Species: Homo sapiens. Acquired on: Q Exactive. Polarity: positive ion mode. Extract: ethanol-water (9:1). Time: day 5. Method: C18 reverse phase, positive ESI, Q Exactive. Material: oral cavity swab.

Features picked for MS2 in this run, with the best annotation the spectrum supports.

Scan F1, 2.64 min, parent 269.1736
strong (> 15 %): 81.070 [C6H9+] / 95.086 [C7H11+] / 99.044 [C5H7O2+] / 107.086 [C8H11+] / 123.081 [C8H11O+] / 125.096 [C8H13O+] / 127.075 [C7H11O2+] / 170.057 [C8H10O4+•] / 183.102 [C10H15O3+ (C5H10O lost)] / 233.154 [C15H21O2+ (2 H2O lost)]
Annotation: Composition C15H25O4+; not identified further.

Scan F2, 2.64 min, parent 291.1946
strong (> 15 %): 99.044 [C5H7O2+] / 109.101 [C8H13+] / 133.101 [C10H13+] / 135.080 [C9H11O+] / 137.096 [C9H13O+] / 145.101 [C11H13+] / 147.117 [C11H15+] / 215.143 [C15H19O+ (C3H8O2 lost)] / 273.185 [C18H25O2+ (H2O lost)] / 291.195 [C18H27O3+ (precursor)]
Annotation: Composition C18H27O3+; not identified further.

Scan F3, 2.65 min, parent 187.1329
strong (> 15 %): 81.070 [C6H9+] / 83.086 [C6H11+] / 93.070 [C7H9+ (C3H10O3 lost)] / 123.117 [C9H15+ (CH2O2 + H2O lost)] / 133.101 [C10H13+ (3 H2O lost)] / 187.133 [C10H19O3+ (precursor)]
weak (≤ 15 %): 59.050 [C3H7O+] / 67.055 [C5H7+] / 71.049 [C4H7O+] / 124.120
Annotation: C10H19O3+; most likely C10H18O3 as [M+H]+. No structure assigned.

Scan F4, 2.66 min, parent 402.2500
strong (> 15 %): 93.070 [C7H9+] / 95.086 [C7H11+] / 99.044 [C5H7O2+] / 109.065 [C7H9O+] / 123.081 [C8H11O+] / 125.096 [C8H13O+] / 165.091 [C10H13O2+] / 183.102 [C10H15O3+] / 349.201 [C20H29O5+ (2 H2O + NH3 lost)] / 367.212 [C20H31O6+ (H2O + NH3 lost)]
Annotation: C20H36NO7+; most likely C20H32O7 as [M+NH4]+. No structure assigned.

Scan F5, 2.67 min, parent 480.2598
strong (> 15 %): 107.049 [C7H7O+] / 189.127 [C13H17O+] / 283.169 [C19H23O2+]
weak (≤ 15 %): 85.029 [C4H5O2+] / 108.052 / 125.096 / 133.065 [C9H9O+] / 147.080 [C10H11O+] / 227.128 / 284.172
Annotation: Level 3: C25H34O8 | [M+NH4]+ | 2-[1,7-bis(4-hydroxyphenyl)heptan-3-yloxy]-6-(hydroxymethyl)oxane-3,4,5-triol or isomer | OCC1OC(OC(CCCCc2ccc(O)cc2)CCc2ccc(O)cc2)C(O)C(O)C1O

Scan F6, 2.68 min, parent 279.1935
strong (> 15 %): 71.049 [C4H7O+] / 81.070 [C6H9+] / 95.086 [C7H11+] / 105.070 [C8H9+] / 107.086 [C8H11+] / 109.065 [C7H9O+] / 125.096 [C8H13O+] / 127.112 [C8H15O+] / 155.106 [C9H15O2+] / 175.112 [C12H15O+]
Annotation: Composition C17H27O3+; not identified further.

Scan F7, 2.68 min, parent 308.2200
strong (> 15 %): 290.211 [C18H28NO2+ (H2O lost)] / 308.221 [C18H30NO3+ (precursor)]
weak (≤ 15 %): 99.044 [C5H7O2+] / 262.217 [C17H28NO+ (CH2O2 lost)] / 291.216
Annotation: C18H30NO3+; most likely C18H29NO3 as [M+H]+. No structure assigned.
Chance of each structure for C18H29NO3 [M+H]+: 1-hydroxy-12-(5-hydroxy-6-methylpyridin-2-yl)dodecan-6-one, Cc1nc(CCCCCCC(=O)CCCCCO)ccc1O (0.06) | 12-(4-hydroxyanilino)dodecanoic acid, O=C(O)CCCCCCCCCCCNc1ccc(O)cc1 (0.04) | O=C(O)CC1(CN2CC3(CCCCC3)CC2=O)CCCCC1 (0.03) | not listed (0.87)

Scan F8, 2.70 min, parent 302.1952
strong (> 15 %): 56.050 [C3H6N+] / 74.060 [C3H8NO+] / 84.045 [C4H6NO+] / 102.055 [C4H8NO2+] / 102.091 [C5H12NO+] / 130.086 [C6H12NO2+] / 256.154 [C13H22NO4+ (C2H6O lost)]
weak (≤ 15 %): 172.133 [C9H18NO2+] / 220.133 [C13H18NO2+ (C2H10O3 lost)] / 238.144 [C13H20NO3+ (C2H8O2 lost)]
Annotation: Composition C15H28NO5+; not identified further.

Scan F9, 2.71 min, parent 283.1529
strong (> 15 %): 89.060 [C4H9O2+] / 93.070 [C7H9+] / 95.049 [C6H7O+] / 95.086 [C7H11+] / 99.044 [C5H7O2+] / 125.096 [C8H13O+] / 183.102 [C10H15O3+] / 247.133 [C15H19O3+ (2 H2O lost)] / 265.143 [C15H21O4+ (H2O lost)] / 283.152 [C15H23O5+ (precursor)]
Annotation: Composition C15H23O5+; not identified further. This ion alone may not settle the call.

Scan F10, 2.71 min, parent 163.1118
strong (> 15 %): 79.054 [C6H7+ (C5H8O lost)] / 93.070 [C7H9+ (C4H6O lost)] / 105.034 [C7H5O+ (C4H10 lost)] / 107.086 [C8H11+ (C3H4O lost)] / 117.070 [C9H9+ (C2H6O lost)] / 135.117 [C10H15+ (CO lost)] / 139.982 / 145.101 [C11H13+ (H2O lost)] / 163.112 [C11H15O+ (precursor)]
weak (≤ 15 %): 145.065
Annotation: Composition C11H15O+; not identified further.

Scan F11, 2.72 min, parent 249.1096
strong (> 15 %): 249.110 [C12H18NaO4+ (precursor)]
weak (≤ 15 %): 59.050 [C3H7O+] / 81.070 [C6H9+] / 87.044 [C4H7O2+] / 99.044 [C5H7O2+] / 107.085 [C8H11+] / 111.042 [C4H8NaO2+] / 121.101 [C9H13+] / 161.094 [C9H14NaO+ (C3H4O3 lost)] / 231.139
Annotation: C12H18NaO4+; most likely C12H18O4 as [M+Na]+. No structure assigned.

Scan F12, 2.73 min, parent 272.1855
strong (> 15 %): 71.049 [C4H7O+] / 81.070 [C6H9+] / 93.070 [C7H9+] / 95.086 [C7H11+] / 109.101 [C8H13+] / 111.080 [C7H11O+] / 119.086 [C9H11+] / 125.096 [C8H13O+] / 133.101 [C10H13+] / 135.117 [C10H15+]
Annotation: Composition C14H26NO4+; not identified further.

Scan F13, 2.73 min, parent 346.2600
strong (> 15 %): 107.086 [C8H11+] / 123.080 [C8H11O+] / 125.096 [C8H13O+] / 127.112 [C8H15O+] / 141.091 [C8H13O2+] / 155.107 [C9H15O2+] / 193.159 / 211.169 [C13H23O2+] / 293.210 [C18H29O3+ (2 H2O + NH3 lost)] / 311.221 [C18H31O4+ (H2O + NH3 lost)]
Annotation: C18H36NO5+; most likely C18H32O5 as [M+NH4]+. No structure assigned.

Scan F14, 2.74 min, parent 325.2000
strong (> 15 %): 71.049 [C4H7O+] / 95.086 [C7H11+] / 99.044 [C5H7O2+] / 107.086 [C8H11+] / 109.065 [C7H9O+] / 123.080 [C8H11O+] / 127.075 [C7H11O2+] / 289.179 [C18H25O3+ (2 H2O lost)] / 307.187 / 325.199 [C18H29O5+ (precursor)]
Annotation: Composition C18H29O5+; not identified further.

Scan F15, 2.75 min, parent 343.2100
strong (> 15 %): 99.044 [C5H7O2+] / 105.034 [C7H5O+] / 123.080 [C8H11O+] / 125.096 [C8H13O+] / 163.075 [C10H11O2+] / 183.102 [C10H15O3+] / 209.153 [C13H21O2+] / 267.159 [C15H23O4+ (C3H8O2 lost)] / 309.169 [C17H25O5+ (CH6O lost)] / 327.179 [C17H27O6+ (CH4 lost)]
Annotation: Composition C18H31O6+; not identified further.

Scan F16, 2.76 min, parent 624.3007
strong (> 15 %): 85.029 [C4H5O2+] / 99.044 [C5H7O2+] / 103.039 [C4H7O3+] / 107.049 [C7H7O+] / 127.039 [C6H7O3+] / 145.050 [C6H9O4+] / 163.060 [C6H11O5+]
weak (≤ 15 %): 97.029 [C5H5O2+] / 109.028 [C6H5O2+] / 247.081 [C10H15O7+]
Annotation: C31H46NO12+; most likely C31H42O12 as [M+NH4]+. No structure assigned. Likely class: Saccharolipids.
Chance of each structure for C31H42O12 [M+NH4]+: CC(O)(CC(=O)O)CC(=O)OCC1OC(OC(CCCCc2ccc(O)cc2)CCc2ccc(O)cc2)C(O)C(O)C1O (in silico) (0.15) | not listed (0.85)

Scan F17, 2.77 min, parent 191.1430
strong (> 15 %): 131.086 [C10H11+ (C3H8O lost)] / 133.101 [C10H13+ (C3H6O lost)] / 173.133 [C13H17+ (H2O lost)]
weak (≤ 15 %): 105.070 [C8H9+ (C5H10O lost)] / 134.105 / 145.101 [C11H13+ (C2H6O lost)] / 149.133 [C11H17+ (C2H2O lost)] / 158.109 / 174.136 / 191.143 [C13H19O+ (precursor)]
Annotation: Composition C13H19O+; not identified further.

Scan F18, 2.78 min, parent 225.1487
strong (> 15 %): 83.049 [C5H7O+] / 85.065 [C5H9O+] / 99.044 [C5H7O2+] / 107.086 [C8H11+] / 119.049 [C8H7O+] / 125.096 [C8H13O+] / 155.107 [C9H15O2+ (C4H6O lost)] / 163.075 [C10H11O2+ (C3H10O lost)] / 207.138 [C13H19O2+ (H2O lost)] / 225.148 [C13H21O3+ (precursor)]
Annotation: Composition C13H21O3+; not identified further.

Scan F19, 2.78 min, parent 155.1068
strong (> 15 %): 55.055 [C4H7+] / 67.055 [C5H7+ (C4H8O2 lost)] / 71.049 [C4H7O+ (C5H8O lost)] / 71.086 [C5H11+ (C4H4O2 lost)] / 85.029 [C4H5O2+ (C5H10 lost)] / 93.070 [C7H9+ (C2H6O2 lost)] / 95.086 [C7H11+ (C2H4O2 lost)] / 99.080 [C6H11O+ (C3H4O lost)] / 109.101 [C8H13+ (CH2O2 lost)]
weak (≤ 15 %): 119.086 [C9H11+ (2 H2O lost)]
Annotation: Composition C9H15O2+; not identified further.

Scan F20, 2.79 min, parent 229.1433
strong (> 15 %): 67.055 [C5H7+] / 81.070 [C6H9+] / 105.070 [C8H9+] / 109.101 [C8H13+] / 123.117 [C9H15+] / 147.117 [C11H15+ (CH6O4 lost)] / 157.101 [C12H13+ (H8O4 lost)] / 165.127 [C11H17O+ (CH2O2 + H2O lost)] / 175.112 [C12H15O+ (3 H2O lost)] / 229.144 [C12H21O4+ (precursor)]
Annotation: [M+H]+ of C12H20O4. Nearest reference: FA 12:2;O2; the fit is partial. Only the carbons, unsaturation and extra oxygens of the chain are known.

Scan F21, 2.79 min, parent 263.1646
strong (> 15 %): 71.050 [C4H7O+] / 73.065 [C4H9O+] / 95.086 [C7H11+] / 97.028 [C5H5O2+] / 107.086 [C8H11+] / 125.096 [C8H13O+] / 133.101 [C10H13+] / 147.117 [C11H15+] / 245.154 [C16H21O2+ (H2O lost)] / 263.164 [C16H23O3+ (precursor)]
Annotation: Composition C16H23O3+; not identified further.

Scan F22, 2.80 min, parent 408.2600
strong (> 15 %): 83.086 [C6H11+] / 97.101 [C7H13+] / 111.080 [C7H11O+] / 125.096 [C8H13O+] / 175.097 [C8H15O4+] / 203.128 [C10H19O4+] / 217.144 [C11H21O4+] / 231.123 [C11H19O5+] / 245.138 [C12H21O5+] / 373.222 [C19H33O7+ (H2O + NH3 lost)]
Annotation: C19H38NO8+; most likely C19H34O8 as [M+NH4]+. No structure assigned.

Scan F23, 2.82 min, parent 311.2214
strong (> 15 %): 95.086 [C7H11+] / 99.044 [C5H7O2+] / 107.086 [C8H11+] / 109.101 [C8H13+] / 123.080 [C8H11O+] / 125.096 [C8H13O+] / 127.112 [C8H15O+] / 169.122 [C10H17O2+] / 193.159 [C13H21O+] / 275.200 [C18H27O2+ (2 H2O lost)]
Annotation: Composition C18H31O4+; not identified further.

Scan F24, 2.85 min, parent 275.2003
strong (> 15 %): 69.070 [C5H9+] / 81.070 [C6H9+] / 97.065 [C6H9O+] / 99.044 [C5H7O2+] / 105.070 [C8H9+] / 107.086 [C8H11+] / 119.086 [C9H11+] / 133.101 [C10H13+] / 147.117 [C11H15+] / 275.200 [C18H27O2+ (precursor)]
Annotation: Composition C18H27O2+; not identified further.

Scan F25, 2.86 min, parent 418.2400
strong (> 15 %): 71.049 [C4H7O+] / 95.086 [C7H11+] / 99.044 [C5H7O2+] / 167.070 [C9H11O3+]
weak (≤ 15 %): 81.070 [C6H9+] / 83.049 [C5H7O+] / 123.080 [C8H11O+] / 125.096 [C8H13O+] / 149.060 [C9H9O2+] / 383.206 [C20H31O7+ (H2O + NH3 lost)]
Annotation: C20H36NO8+; most likely C20H32O8 as [M+NH4]+. No structure assigned.

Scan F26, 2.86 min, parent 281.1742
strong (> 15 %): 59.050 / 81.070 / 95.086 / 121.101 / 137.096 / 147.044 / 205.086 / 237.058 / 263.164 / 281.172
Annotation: Unknown.

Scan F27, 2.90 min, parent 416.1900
strong (> 15 %): 89.060 [C4H9O2+] / 99.044 [C5H7O2+] / 149.060 [C9H9O2+]
weak (≤ 15 %): 71.050 [C4H7O+] / 105.034 [C7H5O+] / 125.096 [C8H13O+] / 150.063 / 167.070 [C9H11O3+] / 193.086 [C11H13O3+] / 233.101 [C10H17O6+]
Annotation: C19H30NO9+; most likely C19H26O9 as [M+NH4]+. No structure assigned.
Chance of each structure for C19H26O9 [M+NH4]+: O=C(CCC(=O)OCCOCCOC(=O)c1ccccc1)OCCOCCO (in silico) (0.11) | not listed (0.89)

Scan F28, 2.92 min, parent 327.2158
strong (> 15 %): 85.065 [C5H9O+] / 93.070 [C7H9+] / 95.086 [C7H11+] / 99.044 [C5H7O2+] / 99.080 [C6H11O+] / 107.086 [C8H11+] / 123.081 [C8H11O+] / 125.096 [C8H13O+] / 163.112 [C11H15O+] / 291.194 [C18H27O3+ (2 H2O lost)]
Annotation: Composition C18H31O5+; not identified further.

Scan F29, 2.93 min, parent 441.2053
strong (> 15 %): 59.050 [C3H7O+] / 441.208 [C20H34NaO9+ (precursor)]
weak (≤ 15 %): 57.034 [C3H5O+] / 99.044 [C5H7O2+] / 117.091 [C6H13O2+] / 125.096 [C8H13O+] / 175.133 [C9H19O3+] / 197.079 [C8H14NaO4+] / 211.094 [C9H16NaO4+] / 267.120 [C12H20NaO5+]
Annotation: C20H34NaO9+; most likely C20H34O9 as [M+Na]+. No structure assigned.

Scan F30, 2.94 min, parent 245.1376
strong (> 15 %): 55.055 [C4H7+] / 83.086 [C6H11+] / 95.086 [C7H11+] / 97.101 [C7H13+] / 107.086 [C8H11+] / 125.096 [C8H13O+] / 189.112 [C9H17O4+ (C3H4O lost)] / 194.106 / 226.180 / 245.138 [C12H21O5+ (precursor)]
Annotation: Composition C12H21O5+; not identified further.

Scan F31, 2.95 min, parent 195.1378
strong (> 15 %): 67.055 [C5H7+] / 79.054 [C6H7+] / 81.070 [C6H9+] / 93.070 [C7H9+] / 95.086 [C7H11+] / 107.086 [C8H11+ (C4H8O2 lost)] / 133.101 [C10H13+ (C2H6O2 lost)] / 135.117 [C10H15+ (C2H4O2 lost)] / 149.133 [C11H17+ (CH2O2 lost)] / 195.138 [C12H19O2+ (precursor)]
Annotation: Composition C12H19O2+; not identified further.

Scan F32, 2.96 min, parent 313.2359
strong (> 15 %): 67.055 [C5H7+] / 81.070 [C6H9+] / 83.086 [C6H11+] / 93.070 [C7H9+] / 95.086 [C7H11+] / 107.086 [C8H11+] / 109.101 [C8H13+] / 121.101 [C9H13+] / 277.216 [C18H29O2+ (2 H2O lost)] / 295.226 [C18H31O3+ (H2O lost)]
Annotation: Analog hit: FA 18:2;O3 | [M+H-H2O]+ | delta +2.0157 | +H2. Ion formula C18H33O4+. Reads as two more hydrogens (a reduced form). The link is tentative.

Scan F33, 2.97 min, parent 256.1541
strong (> 15 %): 105.034 [C7H5O+] / 163.075 [C10H11O2+ (C3H11NO2 lost)]
weak (≤ 15 %): 59.050 [C3H7O+] / 164.079
Annotation: C13H22NO4+; most likely C13H18O4 as [M+NH4]+. No structure assigned.
Chance of each structure for C13H18O4 [M+NH4]+: 1-(2-hydroxypropoxy)propan-2-yl benzoate, CC(O)COCC(C)OC(=O)c1ccccc1 (0.13) | 1-(1-hydroxypropan-2-yloxy)propan-2-yl benzoate, CC(CO)OCC(C)OC(=O)c1ccccc1 (0.10) | 2-(2-hydroxypropoxy)propyl benzoate, CC(O)COC(C)COC(=O)c1ccccc1 (0.04) | 2-(1-hydroxypropan-2-yloxy)propyl benzoate, CC(CO)OC(C)COC(=O)c1ccccc1 (0.03) | not listed (0.70)

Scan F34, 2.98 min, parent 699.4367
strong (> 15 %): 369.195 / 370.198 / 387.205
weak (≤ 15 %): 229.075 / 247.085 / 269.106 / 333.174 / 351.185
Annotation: No confident match or formula.

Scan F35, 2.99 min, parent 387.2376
strong (> 15 %): 55.055 [C4H7+] / 67.055 [C5H7+] / 79.054 [C6H7+] / 81.070 [C6H9+] / 83.086 [C6H11+] / 97.101 [C7H13+] / 107.086 [C8H11+] / 125.096 [C8H13O+] / 189.112 [C9H17O4+] / 387.238 [C20H35O7+ (precursor)]
Annotation: Composition C20H35O7+; not identified further.

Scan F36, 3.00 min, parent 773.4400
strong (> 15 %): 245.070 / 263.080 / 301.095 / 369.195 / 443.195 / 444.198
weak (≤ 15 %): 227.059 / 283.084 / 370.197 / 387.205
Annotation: No confident match or formula.

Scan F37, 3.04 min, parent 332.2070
strong (> 15 %): 81.070 [C6H9+] / 95.086 [C7H11+] / 127.075 [C7H11O2+] / 137.060 [C8H9O2+] / 149.060 [C9H9O2+] / 155.070 [C8H11O3+] / 173.081 [C8H13O4+] / 315.180 [C16H27O6+ (NH3 lost)]
weak (≤ 15 %): 109.065 [C7H9O+] / 109.101 [C8H13+]
Annotation: Composition C16H30NO6+; not identified further.

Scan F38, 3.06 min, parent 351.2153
strong (> 15 %): 351.215 [C20H31O5+ (precursor)]
weak (≤ 15 %): 67.055 [C5H7+] / 81.070 [C6H9+] / 85.065 [C5H9O+] / 93.070 [C7H9+] / 95.086 [C7H11+] / 99.044 [C5H7O2+] / 107.086 [C8H11+] / 123.080 [C8H11O+] / 125.096 [C8H13O+]
Annotation: C20H31O5+; most likely C20H30O5 as [M+H]+. No structure assigned.
